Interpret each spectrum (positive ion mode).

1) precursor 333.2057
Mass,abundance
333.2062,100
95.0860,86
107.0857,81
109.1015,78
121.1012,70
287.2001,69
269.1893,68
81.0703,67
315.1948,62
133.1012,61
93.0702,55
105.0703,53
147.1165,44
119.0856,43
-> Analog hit: 7-ethenyl-1,4a,7-trimethyl-6-oxo-2,3,4,8,8a,9,10,10a-octahydrophenanthrene-1-carboxylic acid | C=CC1(C)CC2CCC3C(C)(C(=O)O)CCCC3(C)C2=CC1=O | [M+H]+ | delta +15.9949 | +O. (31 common, 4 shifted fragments) Likely C20H28O4, observed as [M+H]+. Probably an extra oxygen (hydroxylated or oxidized form); the site is not known. The formula is firmer than the structure. RT 408 s.
Peaks:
m/z 81.0703 C6H9+
m/z 93.0702 C7H9+
m/z 95.0860 C7H11+
m/z 105.0703 C8H9+
m/z 107.0857 C8H11+
m/z 109.1015 C8H13+
m/z 119.0856 C9H11+
m/z 269.1893 C19H25O+ (CH2O2 + H2O lost)
m/z 287.2001 C19H27O2+ (CH2O2 lost)
m/z 333.2062 C20H29O4+ (precursor)

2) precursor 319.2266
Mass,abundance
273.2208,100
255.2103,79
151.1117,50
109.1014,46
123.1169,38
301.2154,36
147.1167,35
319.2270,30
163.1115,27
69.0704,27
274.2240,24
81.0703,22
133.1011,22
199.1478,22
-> Composition C20H31O3+; not identified further. Class: Prenol lipids. RT 407 s.
Peaks:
m/z 69.0704 C5H9+
m/z 81.0703 C6H9+
m/z 109.1014 C8H13+
m/z 151.1117 C10H15O+
m/z 163.1115 C11H15O+
m/z 199.1478 C15H19+
m/z 255.2103 C19H27+ (CH2O2 + H2O lost)
m/z 273.2208 C19H29O+ (CH2O2 lost)
m/z 319.2270 C20H31O3+ (precursor)

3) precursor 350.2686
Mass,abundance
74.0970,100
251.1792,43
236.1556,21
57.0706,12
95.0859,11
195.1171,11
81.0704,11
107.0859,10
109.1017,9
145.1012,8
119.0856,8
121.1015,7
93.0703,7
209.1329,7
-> Composition C21H36NO3+; not identified further. RT 406 s.
Peaks:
m/z 57.0706 C4H9+
m/z 81.0704 C6H9+
m/z 93.0703 C7H9+
m/z 95.0859 C7H11+
m/z 107.0859 C8H11+
m/z 109.1017 C8H13+
m/z 119.0856 C9H11+
m/z 236.1556 C18H20+•
m/z 251.1792 C19H23+ (C2H13NO3 lost)

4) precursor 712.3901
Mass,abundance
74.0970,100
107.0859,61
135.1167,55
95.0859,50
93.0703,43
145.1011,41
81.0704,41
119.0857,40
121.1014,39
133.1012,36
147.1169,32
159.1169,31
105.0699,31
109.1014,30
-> Ion formula probably C36H58NO13+. RT 408 s.
Peaks:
m/z 81.0704 C6H9+
m/z 93.0703 C7H9+
m/z 95.0859 C7H11+
m/z 105.0699 C8H9+
m/z 107.0859 C8H11+
m/z 109.1014 C8H13+
m/z 119.0857 C9H11+

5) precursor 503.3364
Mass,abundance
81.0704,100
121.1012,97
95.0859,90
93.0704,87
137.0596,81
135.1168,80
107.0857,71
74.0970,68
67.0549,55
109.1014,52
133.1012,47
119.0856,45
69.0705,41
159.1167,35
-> Composition C30H47O6+; not identified further. RT 405 s.
Peaks:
m/z 67.0549 C5H7+
m/z 69.0705 C5H9+
m/z 81.0704 C6H9+
m/z 93.0704 C7H9+
m/z 95.0859 C7H11+
m/z 107.0857 C8H11+
m/z 109.1014 C8H13+
m/z 119.0856 C9H11+
m/z 137.0596 C8H9O2+

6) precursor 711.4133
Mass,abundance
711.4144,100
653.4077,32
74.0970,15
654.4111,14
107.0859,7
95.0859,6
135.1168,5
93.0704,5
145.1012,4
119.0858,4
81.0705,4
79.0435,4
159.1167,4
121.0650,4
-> C32H64NaO15+; most likely C32H64O15 as [M+Na]+. No structure assigned. This ion alone may not settle the call. RT 381 s.
Peaks:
m/z 81.0705 C6H9+
m/z 93.0704 C7H9+
m/z 95.0859 C7H11+
m/z 107.0859 C8H11+
m/z 119.0858 C9H11+
m/z 121.0650 C8H9O+
m/z 653.4077 C30H62NaO13+ (C2H2O2 lost)
m/z 711.4144 C32H64NaO15+ (precursor)

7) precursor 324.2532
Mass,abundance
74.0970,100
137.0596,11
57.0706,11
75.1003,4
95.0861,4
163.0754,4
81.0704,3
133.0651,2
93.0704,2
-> Composition C19H34NO3+; not identified further. RT 387 s.
Peaks:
m/z 57.0706 C4H9+
m/z 95.0861 C7H11+
m/z 137.0596 C8H9O2+

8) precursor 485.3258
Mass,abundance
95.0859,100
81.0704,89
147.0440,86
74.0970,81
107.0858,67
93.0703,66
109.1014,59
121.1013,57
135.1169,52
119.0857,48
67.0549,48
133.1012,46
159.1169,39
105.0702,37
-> Composition C30H45O5+; not identified further. RT 391 s.
Peaks:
m/z 67.0549 C5H7+
m/z 81.0704 C6H9+
m/z 93.0703 C7H9+
m/z 95.0859 C7H11+
m/z 105.0702 C8H9+
m/z 107.0858 C8H11+
m/z 109.1014 C8H13+
m/z 119.0857 C9H11+
m/z 147.0440 C9H7O2+

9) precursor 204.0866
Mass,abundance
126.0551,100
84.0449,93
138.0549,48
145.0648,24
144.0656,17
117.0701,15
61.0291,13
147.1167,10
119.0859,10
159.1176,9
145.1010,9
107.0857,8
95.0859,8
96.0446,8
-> Composition C8H14NO5+; not identified further. RT 407 s.
Peaks:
m/z 61.0291 C2H5O2+
m/z 84.0449 C4H6NO+
m/z 95.0859 C7H11+
m/z 96.0446 C5H6NO+
m/z 126.0551 C6H8NO2+ (C2H6O3 lost)
m/z 138.0549 C7H8NO2+ (CH6O3 lost)
m/z 144.0656 C6H10NO3+ (C2H4O2 lost)

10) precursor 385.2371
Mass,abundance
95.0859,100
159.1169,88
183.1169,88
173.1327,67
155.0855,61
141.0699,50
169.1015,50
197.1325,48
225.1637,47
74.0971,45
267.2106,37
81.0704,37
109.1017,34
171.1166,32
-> Composition C24H33O4+; not identified further. RT 394 s.
Peaks:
m/z 81.0704 C6H9+
m/z 95.0859 C7H11+
m/z 109.1017 C8H13+
m/z 141.0699 C11H9+
m/z 155.0855 C12H11+
m/z 169.1015 C13H13+
m/z 171.1166 C13H15+
m/z 173.1327 C13H17+
m/z 183.1169 C14H15+
m/z 197.1325 C15H17+
m/z 225.1637 C17H21+
m/z 267.2106 C20H27+

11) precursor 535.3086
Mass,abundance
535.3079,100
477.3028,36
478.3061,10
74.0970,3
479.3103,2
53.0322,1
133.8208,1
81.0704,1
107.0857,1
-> C24H48NaO11+; most likely C24H48O11 as [M+Na]+. No structure assigned. This ion alone may not settle the call. RT 371 s.
Peaks:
m/z 477.3028 C22H46NaO9+ (C2H2O2 lost)
m/z 535.3079 C24H48NaO11+ (precursor)

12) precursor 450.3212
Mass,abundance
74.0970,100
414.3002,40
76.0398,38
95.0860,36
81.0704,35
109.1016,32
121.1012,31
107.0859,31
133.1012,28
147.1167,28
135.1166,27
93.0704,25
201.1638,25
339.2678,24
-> Glycoursodeoxycholic acid, CC(CCC(=O)NCC(=O)O)C1CCC2C3C(O)CC4CC(O)CCC4(C)C3CCC12C or a close isomer (C26H43NO5, [M+H]+). Class: Steroids and steroid derivatives. RT 410 s.
Peaks:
m/z 74.0970 C4H12N+
m/z 76.0398 C2H6NO2+
m/z 81.0704 C6H9+
m/z 93.0704 C7H9+
m/z 95.0860 C7H11+
m/z 107.0859 C8H11+
m/z 109.1016 C8H13+
m/z 201.1638 C15H21+
m/z 339.2678 C24H35O+
m/z 414.3002 C26H40NO3+ (2 H2O lost)
Possible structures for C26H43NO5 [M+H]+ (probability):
Glycoursodeoxycholic acid, CC(CCC(=O)NCC(=O)O)C1CCC2C3C(O)CC4CC(O)CCC4(C)C3CCC12C (0.34)
glycodeoxycholic acid, CC(CCC(=O)NCC(=O)O)C1CCC2C3CCC4CC(O)CCC4(C)C3CC(O)C12C (0.10)
Glycohyodeoxycholic acid, CC(CCC(=O)NCC(=O)O)C1CCC2C3CC(O)C4CC(O)CCC4(C)C3CCC12C (0.05)
not listed (0.51)

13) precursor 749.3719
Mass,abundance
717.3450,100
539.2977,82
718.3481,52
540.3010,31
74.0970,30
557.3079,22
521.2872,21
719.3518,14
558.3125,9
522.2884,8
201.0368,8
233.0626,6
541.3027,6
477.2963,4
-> Unknown. RT 393 s.

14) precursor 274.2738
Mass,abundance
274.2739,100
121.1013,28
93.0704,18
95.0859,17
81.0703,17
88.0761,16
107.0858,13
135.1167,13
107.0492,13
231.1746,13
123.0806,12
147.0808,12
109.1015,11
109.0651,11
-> Composition C16H36NO2+; not identified further. RT 421 s.
Peaks:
m/z 81.0703 C6H9+
m/z 93.0704 C7H9+
m/z 95.0859 C7H11+
m/z 107.0858 C8H11+
m/z 109.1015 C8H13+
m/z 274.2739 C16H36NO2+ (precursor)

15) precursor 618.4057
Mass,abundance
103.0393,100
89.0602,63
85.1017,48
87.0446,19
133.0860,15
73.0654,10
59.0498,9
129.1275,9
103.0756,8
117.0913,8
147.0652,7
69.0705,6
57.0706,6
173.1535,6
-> C28H60NO13+; most likely C28H56O13 as [M+NH4]+. No structure assigned. Class: Carboxylic acids and derivatives. RT 377 s.
Peaks:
m/z 57.0706 C4H9+
m/z 59.0498 C3H7O+
m/z 69.0705 C5H9+
m/z 73.0654 C4H9O+
m/z 85.1017 C6H13+
m/z 87.0446 C4H7O2+
m/z 89.0602 C4H9O2+
m/z 103.0393 C4H7O3+
m/z 103.0756 C5H11O2+
m/z 117.0913 C6H13O2+
m/z 129.1275 C8H17O+
m/z 147.0652 C6H11O4+
m/z 173.1535 C10H21O2+
Possible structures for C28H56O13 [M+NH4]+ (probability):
CCOCCOCCOCCOCCOCCOCCOCCOCCOCCOCCOCC(=O)OC(C)(C)C (0.05)
CCCCOCCOCCOCCOCCOCCOCCOCCOCCOCCOCCOCCOC(C)=O (0.04)
CCCCCCOCCOCCOCCOCCOCCOCCOCCOCCOCCOCCOCC(=O)O (0.03)
not listed (0.88)

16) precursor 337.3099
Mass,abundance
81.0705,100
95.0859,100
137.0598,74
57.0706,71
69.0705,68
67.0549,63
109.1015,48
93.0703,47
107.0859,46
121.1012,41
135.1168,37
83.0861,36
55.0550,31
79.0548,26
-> Composition C22H41O2+; not identified further. RT 404 s.
Peaks:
m/z 55.0550 C4H7+
m/z 57.0706 C4H9+
m/z 67.0549 C5H7+
m/z 69.0705 C5H9+
m/z 79.0548 C6H7+
m/z 81.0705 C6H9+
m/z 83.0861 C6H11+
m/z 93.0703 C7H9+
m/z 95.0859 C7H11+
m/z 107.0859 C8H11+
m/z 109.1015 C8H13+

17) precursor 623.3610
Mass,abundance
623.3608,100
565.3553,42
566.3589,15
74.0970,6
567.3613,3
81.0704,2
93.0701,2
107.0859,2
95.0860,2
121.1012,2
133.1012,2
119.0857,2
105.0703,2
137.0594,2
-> C28H56NaO13+; most likely C28H56O13 as [M+Na]+. No structure assigned. This ion alone may not settle the call. RT 376 s.
Peaks:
m/z 81.0704 C6H9+
m/z 93.0701 C7H9+
m/z 95.0860 C7H11+
m/z 107.0859 C8H11+
m/z 565.3553 C26H54NaO11+ (C2H2O2 lost)
m/z 623.3608 C28H56NaO13+ (precursor)

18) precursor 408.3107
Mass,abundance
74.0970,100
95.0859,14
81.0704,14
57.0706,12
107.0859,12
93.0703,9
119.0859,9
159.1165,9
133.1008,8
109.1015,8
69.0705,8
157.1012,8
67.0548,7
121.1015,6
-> Composition C24H42NO4+; not identified further. RT 388 s.
Peaks:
m/z 57.0706 C4H9+
m/z 67.0548 C5H7+
m/z 69.0705 C5H9+
m/z 81.0704 C6H9+
m/z 93.0703 C7H9+
m/z 95.0859 C7H11+
m/z 107.0859 C8H11+
m/z 109.1015 C8H13+
m/z 119.0859 C9H11+
m/z 157.1012 C12H13+

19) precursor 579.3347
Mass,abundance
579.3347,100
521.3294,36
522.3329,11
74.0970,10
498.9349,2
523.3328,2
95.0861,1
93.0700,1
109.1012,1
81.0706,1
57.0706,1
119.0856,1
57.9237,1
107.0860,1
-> C26H52NaO12+; most likely C26H52O12 as [M+Na]+. No structure assigned. This ion alone may not settle the call. RT 375 s.
Peaks:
m/z 95.0861 C7H11+
m/z 521.3294 C24H50NaO10+ (C2H2O2 lost)
m/z 579.3347 C26H52NaO12+ (precursor)

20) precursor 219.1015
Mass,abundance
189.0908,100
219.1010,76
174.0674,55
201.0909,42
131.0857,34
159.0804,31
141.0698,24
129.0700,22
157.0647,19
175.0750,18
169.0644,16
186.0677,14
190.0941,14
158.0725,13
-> Composition C13H15O3+; not identified further. RT 408 s.
Peaks:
m/z 129.0700 C10H9+ (C3H6O3 lost)
m/z 141.0698 C11H9+ (C2H6O3 lost)
m/z 157.0647 C11H9O+ (C2H6O2 lost)
m/z 158.0725 C11H10O+•
m/z 159.0804 C11H11O+ (C2H4O2 lost)
m/z 169.0644 C12H9O+ (CH6O2 lost)
m/z 174.0674 C11H10O2+•
m/z 175.0750 C11H11O2+ (C2H4O lost)
m/z 186.0677 C12H10O2+•
m/z 189.0908 C12H13O2+ (CH2O lost)
m/z 201.0909 C13H13O2+ (H2O lost)
m/z 219.1010 C13H15O3+ (precursor)

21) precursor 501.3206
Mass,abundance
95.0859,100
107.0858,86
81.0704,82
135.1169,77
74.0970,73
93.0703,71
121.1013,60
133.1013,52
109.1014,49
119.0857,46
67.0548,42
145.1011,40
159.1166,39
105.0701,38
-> Composition C30H45O6+; not identified further. RT 411 s.
Peaks:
m/z 67.0548 C5H7+
m/z 81.0704 C6H9+
m/z 93.0703 C7H9+
m/z 95.0859 C7H11+
m/z 105.0701 C8H9+
m/z 107.0858 C8H11+
m/z 109.1014 C8H13+
m/z 119.0857 C9H11+

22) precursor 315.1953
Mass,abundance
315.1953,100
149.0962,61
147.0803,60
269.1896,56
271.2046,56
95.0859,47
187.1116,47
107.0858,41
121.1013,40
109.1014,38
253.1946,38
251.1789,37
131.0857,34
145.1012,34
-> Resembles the [M+H-H2O]+ spectrum of 7-hydroxy-1,4a-dimethyl-9-oxo-7-propan-2-yl-2,3,4,4b,5,6,10,10a-octahydrophenanthrene-1-carboxylic acid (CC(C)C1(O)C=C2C(=O)CC3C(C)(C(=O)O)CCCC3(C)C2CC1, m/z 317.2111); the precursor differs by -H2. 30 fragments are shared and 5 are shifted. Ion formula C20H27O3+. The scaffold is a hypothesis. RT 405 s.
Peaks:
m/z 95.0859 C7H11+
m/z 107.0858 C8H11+
m/z 109.1014 C8H13+
m/z 147.0803 C10H11O+
m/z 149.0962 C10H13O+
m/z 187.1116 C13H15O+
m/z 251.1789 C19H23+ (CH2O2 + H2O lost)
m/z 253.1946 C19H25+ (CH2O3 lost)
m/z 269.1896 C19H25O+ (CH2O2 lost)
m/z 315.1953 C20H27O3+ (precursor)

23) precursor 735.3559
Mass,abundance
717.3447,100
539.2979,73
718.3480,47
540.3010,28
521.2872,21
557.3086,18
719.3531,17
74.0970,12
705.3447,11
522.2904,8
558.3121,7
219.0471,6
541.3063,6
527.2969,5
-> C36H56NaO14+; most likely C36H56O14 as [M+Na]+. No structure assigned. RT 375 s.
Peaks:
m/z 219.0471 C6H12NaO7+
m/z 521.2872 C30H42NaO6+
m/z 527.2969 C29H44NaO7+
m/z 539.2979 C30H44NaO7+
m/z 557.3086 C30H46NaO8+
m/z 705.3447 C35H54NaO13+ (CH2O lost)
m/z 717.3447 C36H54NaO13+ (H2O lost)

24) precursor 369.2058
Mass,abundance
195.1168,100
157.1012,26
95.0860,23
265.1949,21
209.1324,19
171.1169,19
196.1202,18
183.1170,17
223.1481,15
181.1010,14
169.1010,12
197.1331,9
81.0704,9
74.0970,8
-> Composition C23H29O4+; not identified further. RT 390 s.
Peaks:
m/z 81.0704 C6H9+
m/z 95.0860 C7H11+
m/z 157.1012 C12H13+
m/z 169.1010 C13H13+
m/z 171.1169 C13H15+
m/z 181.1010 C14H13+
m/z 183.1170 C14H15+
m/z 195.1168 C15H15+
m/z 197.1331 C15H17+
m/z 209.1324 C16H17+
m/z 223.1481 C17H19+
m/z 265.1949 C20H25+

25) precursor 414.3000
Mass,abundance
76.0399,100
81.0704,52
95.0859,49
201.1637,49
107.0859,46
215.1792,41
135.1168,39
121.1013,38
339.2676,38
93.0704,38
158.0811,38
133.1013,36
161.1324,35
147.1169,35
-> Composition C26H40NO3+; not identified further. Possibly formed in the source. RT 411 s.
Peaks:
m/z 76.0399 C2H6NO2+
m/z 81.0704 C6H9+
m/z 93.0704 C7H9+
m/z 95.0859 C7H11+
m/z 107.0859 C8H11+
m/z 158.0811 C7H12NO3+
m/z 161.1324 C12H17+
m/z 201.1637 C15H21+
m/z 215.1792 C16H23+
m/z 339.2676 C24H35O+ (C2H5NO2 lost)

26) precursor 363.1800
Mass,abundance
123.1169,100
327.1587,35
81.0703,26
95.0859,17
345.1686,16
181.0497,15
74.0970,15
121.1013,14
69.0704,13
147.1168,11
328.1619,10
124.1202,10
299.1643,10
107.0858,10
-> C20H27O6+; most likely C20H26O6 as [M+H]+. No structure assigned. RT 420 s.
Peaks:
m/z 69.0704 C5H9+
m/z 81.0703 C6H9+
m/z 95.0859 C7H11+
m/z 107.0858 C8H11+
m/z 181.0497 C9H9O4+
m/z 299.1643 C19H23O3+ (CH2O2 + H2O lost)
m/z 327.1587 C20H23O4+ (2 H2O lost)

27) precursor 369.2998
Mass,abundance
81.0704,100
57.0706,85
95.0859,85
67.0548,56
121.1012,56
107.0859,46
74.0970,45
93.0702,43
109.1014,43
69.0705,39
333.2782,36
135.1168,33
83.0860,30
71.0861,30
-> Composition C22H41O4+; not identified further. RT 398 s.
Peaks:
m/z 57.0706 C4H9+
m/z 67.0548 C5H7+
m/z 69.0705 C5H9+
m/z 71.0861 C5H11+
m/z 81.0704 C6H9+
m/z 83.0860 C6H11+
m/z 93.0702 C7H9+
m/z 95.0859 C7H11+
m/z 107.0859 C8H11+
m/z 109.1014 C8H13+
m/z 333.2782 C22H37O2+ (2 H2O lost)

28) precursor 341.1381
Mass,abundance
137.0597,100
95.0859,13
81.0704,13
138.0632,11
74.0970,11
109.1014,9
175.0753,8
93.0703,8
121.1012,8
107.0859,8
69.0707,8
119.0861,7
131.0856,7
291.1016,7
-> Composition C20H21O5+; not identified further. RT 410 s.
Peaks:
m/z 69.0707 C5H9+
m/z 81.0704 C6H9+
m/z 93.0703 C7H9+
m/z 95.0859 C7H11+
m/z 107.0859 C8H11+
m/z 109.1014 C8H13+
m/z 119.0861 C9H11+
m/z 137.0597 C8H9O2+
m/z 175.0753 C11H11O2+
m/z 291.1016 C19H15O3+ (CH6O2 lost)

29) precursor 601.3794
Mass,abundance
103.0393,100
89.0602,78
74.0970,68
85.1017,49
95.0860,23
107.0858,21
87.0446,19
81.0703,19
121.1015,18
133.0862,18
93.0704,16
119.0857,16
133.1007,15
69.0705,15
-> Composition C28H57O13+; not identified further. This ion alone may not settle the call. RT 377 s.
Peaks:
m/z 69.0705 C5H9+
m/z 81.0703 C6H9+
m/z 85.1017 C6H13+
m/z 87.0446 C4H7O2+
m/z 89.0602 C4H9O2+
m/z 93.0704 C7H9+
m/z 95.0860 C7H11+
m/z 103.0393 C4H7O3+
m/z 107.0858 C8H11+
m/z 119.0857 C9H11+

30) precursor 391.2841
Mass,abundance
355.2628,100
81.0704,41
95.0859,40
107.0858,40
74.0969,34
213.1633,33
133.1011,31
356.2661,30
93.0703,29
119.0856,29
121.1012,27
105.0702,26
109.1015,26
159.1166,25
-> Composition C24H39O4+; not identified further. Class: Steroids and steroid derivatives. RT 399 s.
Peaks:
m/z 81.0704 C6H9+
m/z 93.0703 C7H9+
m/z 95.0859 C7H11+
m/z 105.0702 C8H9+
m/z 107.0858 C8H11+
m/z 109.1015 C8H13+
m/z 119.0856 C9H11+
m/z 213.1633 C16H21+
m/z 355.2628 C24H35O2+ (2 H2O lost)

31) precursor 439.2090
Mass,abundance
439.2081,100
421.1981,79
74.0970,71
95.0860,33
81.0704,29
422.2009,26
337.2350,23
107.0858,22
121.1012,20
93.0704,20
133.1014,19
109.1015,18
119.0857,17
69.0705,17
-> C24H32NaO6+; most likely C24H32O6 as [M+Na]+. No structure assigned. RT 397 s.
Peaks:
m/z 69.0705 C5H9+
m/z 81.0704 C6H9+
m/z 93.0704 C7H9+
m/z 95.0860 C7H11+
m/z 107.0858 C8H11+
m/z 109.1015 C8H13+
m/z 119.0857 C9H11+
m/z 421.1981 C24H30NaO5+ (H2O lost)
m/z 439.2081 C24H32NaO6+ (precursor)
Possible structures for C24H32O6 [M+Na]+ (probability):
Arenobufagin, CC12CCC(O)CC1CCC1C2C(O)C(=O)C2(C)C(c3ccc(=O)oc3)CCC12O (0.16)
Hellebrigenin, CC12CCC3C(CCC4(O)CC(O)CCC34C=O)C1(O)CCC2c1ccc(=O)oc1 (0.10)
Desacetylcinobufotalin, CC12CCC(O)CC1(O)CCC1C2CCC2(C)C(c3ccc(=O)oc3)C(O)C3OC132 (0.07)
CC12CCC(O)CC1CCC1C2CCC2(C)C(c3coc(=O)cc3O)C(O)C3OC132 (0.04)
not listed (0.63)

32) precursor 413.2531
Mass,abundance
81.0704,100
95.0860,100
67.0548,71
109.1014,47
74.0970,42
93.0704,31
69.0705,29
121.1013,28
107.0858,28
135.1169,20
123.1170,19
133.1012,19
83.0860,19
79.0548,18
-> C22H37O7+; most likely C22H36O7 as [M+H]+. No structure assigned. RT 380 s.
Peaks:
m/z 67.0548 C5H7+
m/z 69.0705 C5H9+
m/z 79.0548 C6H7+
m/z 81.0704 C6H9+
m/z 83.0860 C6H11+
m/z 93.0704 C7H9+
m/z 95.0860 C7H11+
m/z 107.0858 C8H11+
m/z 109.1014 C8H13+

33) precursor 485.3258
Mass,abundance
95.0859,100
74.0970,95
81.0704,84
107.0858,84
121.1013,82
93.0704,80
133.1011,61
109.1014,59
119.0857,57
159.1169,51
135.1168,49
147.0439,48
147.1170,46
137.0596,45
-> Composition C30H45O5+; not identified further. RT 411 s.
Peaks:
m/z 81.0704 C6H9+
m/z 93.0704 C7H9+
m/z 95.0859 C7H11+
m/z 107.0858 C8H11+
m/z 109.1014 C8H13+
m/z 119.0857 C9H11+
m/z 137.0596 C8H9O2+
m/z 147.0439 C9H7O2+

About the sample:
Source given for the study: environmental samples
Instrument: Q Exactive HF
Preparation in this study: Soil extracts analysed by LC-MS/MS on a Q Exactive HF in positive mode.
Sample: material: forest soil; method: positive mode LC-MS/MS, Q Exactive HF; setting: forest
Data set: Tuebingen Forest Soil Meta-Metabolome
